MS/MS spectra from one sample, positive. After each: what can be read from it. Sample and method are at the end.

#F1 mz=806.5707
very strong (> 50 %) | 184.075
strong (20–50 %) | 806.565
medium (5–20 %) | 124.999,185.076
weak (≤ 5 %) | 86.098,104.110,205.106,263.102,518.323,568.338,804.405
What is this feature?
PC 38:6, C46H80NO8P, [M+H]+; phosphatidylcholine by its class-specific fragments. tR 432 s.

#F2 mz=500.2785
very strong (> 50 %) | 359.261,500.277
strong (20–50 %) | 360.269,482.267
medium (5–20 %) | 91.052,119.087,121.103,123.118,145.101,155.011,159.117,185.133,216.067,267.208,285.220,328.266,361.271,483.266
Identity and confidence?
Peaks explained: 482.267 C25H41NO6P+, 360.269 C19H39NO3P+, 359.261 C23H35O3+, 328.266 C22H34NO+, 159.117 C12H15+, 119.087 C9H11+. Ion formula C25H43NO7P+; adduct and structure open. tR 395 s.

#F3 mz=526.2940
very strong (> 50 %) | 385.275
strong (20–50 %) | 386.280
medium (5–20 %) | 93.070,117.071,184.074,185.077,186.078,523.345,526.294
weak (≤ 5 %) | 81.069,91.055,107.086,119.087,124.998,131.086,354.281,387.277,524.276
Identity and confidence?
Ion formula C27H45NO7P+; adduct and structure open. tR 414 s.

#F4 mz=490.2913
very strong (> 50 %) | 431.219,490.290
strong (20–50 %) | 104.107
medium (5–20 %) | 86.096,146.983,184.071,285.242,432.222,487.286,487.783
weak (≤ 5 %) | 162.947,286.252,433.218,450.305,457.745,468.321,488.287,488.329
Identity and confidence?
Lipid LPC 14:0 (C22H46NO7P, [M+Na]+); chains and positions are not fixed. tR 387 s.

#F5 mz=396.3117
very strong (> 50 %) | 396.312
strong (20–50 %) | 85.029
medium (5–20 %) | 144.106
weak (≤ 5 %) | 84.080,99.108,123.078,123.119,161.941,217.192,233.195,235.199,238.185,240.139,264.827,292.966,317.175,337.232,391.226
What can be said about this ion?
Assigned ions: 85.029 C4H5O2+, 84.080 C5H10N+. Ion formula C23H42NO4+; adduct and structure open. Class: Fatty Acyls. tR 395 s.

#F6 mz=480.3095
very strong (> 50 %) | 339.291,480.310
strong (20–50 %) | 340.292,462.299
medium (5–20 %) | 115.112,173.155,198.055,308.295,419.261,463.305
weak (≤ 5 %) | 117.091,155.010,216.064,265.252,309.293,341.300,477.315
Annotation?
Level 3: LPE 18:1 | C23H46NO7P | [M+H]+. The chain is known only by its carbons and double bonds. tR 447 s.

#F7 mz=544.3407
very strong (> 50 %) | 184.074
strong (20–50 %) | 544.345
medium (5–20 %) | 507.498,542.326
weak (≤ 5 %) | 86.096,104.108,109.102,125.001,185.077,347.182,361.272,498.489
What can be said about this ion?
lysophosphatidylcholine; LPC 20:4; C28H50NO7P; [M+H]+. tR 408 s.

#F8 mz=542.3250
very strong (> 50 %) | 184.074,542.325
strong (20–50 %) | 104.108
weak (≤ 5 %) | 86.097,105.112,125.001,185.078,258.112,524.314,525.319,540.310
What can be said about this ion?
lysophosphatidylcholine; LPC 20:5; C28H48NO7P; [M+H]+. tR 399 s.

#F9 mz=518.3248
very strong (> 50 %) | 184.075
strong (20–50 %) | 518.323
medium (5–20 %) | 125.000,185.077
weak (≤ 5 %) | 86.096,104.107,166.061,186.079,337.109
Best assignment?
LPC 18:3, C26H48NO7P, [M+H]+; lysophosphatidylcholine by its class-specific fragments. tR 388 s.

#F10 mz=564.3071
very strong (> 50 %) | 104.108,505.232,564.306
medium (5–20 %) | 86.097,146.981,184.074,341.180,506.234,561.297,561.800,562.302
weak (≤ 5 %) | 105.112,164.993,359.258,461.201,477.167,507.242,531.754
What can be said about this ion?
Lipid LPC 20:5 (C28H48NO7P, [M+Na]+); chains and positions are not fixed. tR 398 s.

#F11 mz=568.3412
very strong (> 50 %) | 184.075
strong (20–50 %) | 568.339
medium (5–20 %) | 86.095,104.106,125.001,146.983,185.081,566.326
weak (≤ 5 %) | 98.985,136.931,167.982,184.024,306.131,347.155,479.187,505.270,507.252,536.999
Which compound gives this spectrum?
Ion formula C30H51NO7P+; adduct and structure open. tR 419 s.

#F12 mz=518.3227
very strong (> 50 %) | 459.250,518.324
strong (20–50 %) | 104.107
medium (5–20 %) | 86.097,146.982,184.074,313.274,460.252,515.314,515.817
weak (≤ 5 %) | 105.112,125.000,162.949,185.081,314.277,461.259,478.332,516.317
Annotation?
Neutral losses: C3H9N (trimethylamine) to 459.250. Marker ions: 104.107 choline. Tentative: LPC 16:0 (C24H50NO7P, [M+Na]+). tR 441 s.

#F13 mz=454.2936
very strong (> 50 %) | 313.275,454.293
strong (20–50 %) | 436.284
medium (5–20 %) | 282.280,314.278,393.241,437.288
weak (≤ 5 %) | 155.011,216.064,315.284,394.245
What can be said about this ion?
[M+H]+ of LPE 16:0, C21H44NO7P (rule-based lipid annotation). tR 435 s.

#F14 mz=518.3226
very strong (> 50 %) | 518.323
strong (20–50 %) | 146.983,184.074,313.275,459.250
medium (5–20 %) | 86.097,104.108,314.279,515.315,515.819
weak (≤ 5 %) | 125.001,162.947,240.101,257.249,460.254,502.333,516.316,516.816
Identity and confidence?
Level 3: C24H50NO7P | [M+Na]+ | LPC 16:0 or isomer. tR 429 s.

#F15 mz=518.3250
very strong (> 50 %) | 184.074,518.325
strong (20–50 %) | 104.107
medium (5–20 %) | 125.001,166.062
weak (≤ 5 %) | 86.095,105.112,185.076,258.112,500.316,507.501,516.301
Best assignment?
Lipid: LPC 18:3 (C26H48NO7P, [M+H]+). tR 398 s.

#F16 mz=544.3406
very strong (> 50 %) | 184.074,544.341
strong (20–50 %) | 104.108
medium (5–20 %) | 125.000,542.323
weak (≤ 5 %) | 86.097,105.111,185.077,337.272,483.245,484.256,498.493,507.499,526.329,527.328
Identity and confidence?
Assigned ions: 526.329 C28H49NO6P+, 184.074 C5H15NO4P+, 125.000 C2H6O4P+, 104.108 C5H14NO+, 86.097 C5H12N+. Level 3: LPC 20:4 | C28H50NO7P | [M+H]+. tR 426 s.

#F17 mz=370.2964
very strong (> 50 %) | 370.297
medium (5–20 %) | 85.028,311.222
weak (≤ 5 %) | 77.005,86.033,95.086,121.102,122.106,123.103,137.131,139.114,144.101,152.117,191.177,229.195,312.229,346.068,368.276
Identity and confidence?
Lipid: CAR 14:1 (C21H39NO4, [M+H]+). tR 379 s.

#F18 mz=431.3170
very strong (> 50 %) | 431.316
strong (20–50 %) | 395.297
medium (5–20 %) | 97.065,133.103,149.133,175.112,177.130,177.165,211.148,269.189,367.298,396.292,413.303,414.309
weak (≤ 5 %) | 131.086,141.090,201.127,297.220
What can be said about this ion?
Fragments: 395.297 C27H39O2+, 97.065 C6H9O+. Ion formula C27H43O4+; adduct and structure open. tR 434 s.

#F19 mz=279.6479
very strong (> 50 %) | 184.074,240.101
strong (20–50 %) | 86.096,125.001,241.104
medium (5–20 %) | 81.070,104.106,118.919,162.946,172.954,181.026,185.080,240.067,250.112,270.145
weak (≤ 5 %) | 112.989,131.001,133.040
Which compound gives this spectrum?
Unassigned. tR 412 s.

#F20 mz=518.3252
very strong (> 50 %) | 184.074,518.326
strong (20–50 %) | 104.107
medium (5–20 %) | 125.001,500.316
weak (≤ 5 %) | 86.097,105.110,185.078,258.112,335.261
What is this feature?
Lipid: LPC 18:3 (C26H48NO7P, [M+H]+). The chain is known only by its carbons and double bonds. tR 399 s.

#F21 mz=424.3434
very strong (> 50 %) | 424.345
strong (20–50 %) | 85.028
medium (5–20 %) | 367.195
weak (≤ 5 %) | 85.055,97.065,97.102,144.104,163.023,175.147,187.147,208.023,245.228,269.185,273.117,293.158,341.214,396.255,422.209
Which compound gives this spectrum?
Ion formula C25H46NO4+; adduct and structure open. tR 444 s.

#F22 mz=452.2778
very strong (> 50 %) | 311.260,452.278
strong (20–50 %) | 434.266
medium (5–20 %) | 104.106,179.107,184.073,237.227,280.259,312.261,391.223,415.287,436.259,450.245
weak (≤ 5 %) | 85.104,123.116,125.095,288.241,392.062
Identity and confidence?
Peaks explained: 434.266 C21H41NO6P+, 311.260 C19H35O3+, 104.106 C5H14NO+. Ion formula C21H43NO7P+; adduct and structure open. tR 399 s.

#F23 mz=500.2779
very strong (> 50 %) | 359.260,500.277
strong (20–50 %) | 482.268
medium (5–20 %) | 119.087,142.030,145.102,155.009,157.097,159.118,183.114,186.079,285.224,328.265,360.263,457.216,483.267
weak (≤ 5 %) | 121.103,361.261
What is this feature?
LPE 20:5, C25H42NO7P, [M+H]+; lysophosphatidylethanolamine by its class-specific fragments. tR 396 s.

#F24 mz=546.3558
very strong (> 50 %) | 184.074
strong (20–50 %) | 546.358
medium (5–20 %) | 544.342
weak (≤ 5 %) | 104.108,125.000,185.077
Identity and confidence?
[M+H]+ of LPC 20:3, C28H52NO7P (rule-based lipid annotation). tR 433 s.

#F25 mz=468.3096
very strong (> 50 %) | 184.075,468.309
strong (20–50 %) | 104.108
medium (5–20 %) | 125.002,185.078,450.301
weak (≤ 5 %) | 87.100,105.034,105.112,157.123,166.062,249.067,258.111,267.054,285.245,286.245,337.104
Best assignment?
Peaks explained: 450.301 C22H45NO6P+, 285.245 C17H33O3+, 258.111 C8H21NO6P+, 184.075 C5H15NO4P+. lysophosphatidylcholine; LPC 14:0; C22H46NO7P; [M+H]+. tR 389 s.

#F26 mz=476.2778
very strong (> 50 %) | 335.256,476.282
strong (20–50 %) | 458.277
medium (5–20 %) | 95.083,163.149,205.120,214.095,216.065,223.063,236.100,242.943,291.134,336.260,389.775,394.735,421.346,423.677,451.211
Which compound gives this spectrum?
Fragments are those of a lysophosphatidylethanolamine. Mass fits LPE 18:3, C23H42NO7P, as [M+H]+. tR 397 s.

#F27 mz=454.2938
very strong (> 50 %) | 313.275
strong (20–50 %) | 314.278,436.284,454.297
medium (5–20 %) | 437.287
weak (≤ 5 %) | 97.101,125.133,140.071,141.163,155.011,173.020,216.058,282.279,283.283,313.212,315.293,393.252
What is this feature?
Peaks explained: 436.284 C21H43NO6P+, 313.275 C19H37O3+, 282.279 C18H36NO+. Lipid: LPE 16:0 (C21H44NO7P, [M+H]+). tR 436 s.

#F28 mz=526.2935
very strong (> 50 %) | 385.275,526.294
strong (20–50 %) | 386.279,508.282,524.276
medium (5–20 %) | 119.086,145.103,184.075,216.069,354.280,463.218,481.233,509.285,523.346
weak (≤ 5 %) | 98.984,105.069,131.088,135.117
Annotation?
Ion formula C27H45NO7P+; adduct and structure open. tR 419 s.

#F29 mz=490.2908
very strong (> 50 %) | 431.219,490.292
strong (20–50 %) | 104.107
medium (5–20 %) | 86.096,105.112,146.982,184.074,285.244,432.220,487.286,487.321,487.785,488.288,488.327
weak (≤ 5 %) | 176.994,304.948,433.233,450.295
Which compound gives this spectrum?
Fragments: 431.219 C19H37NaO7P+, 285.244 C17H33O3+, 146.982 C2H5NaO4P+, 104.107 C5H14NO+. Lipid LPC 14:0 (C22H46NO7P, [M+Na]+); chains and positions are not fixed. tR 386 s.

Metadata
Source: Homo sapiens
Instrument: maXis 4G
Preparation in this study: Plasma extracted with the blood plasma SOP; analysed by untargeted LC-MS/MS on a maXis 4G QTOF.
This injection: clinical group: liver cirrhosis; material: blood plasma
Project: Nobel twin study blood plasma
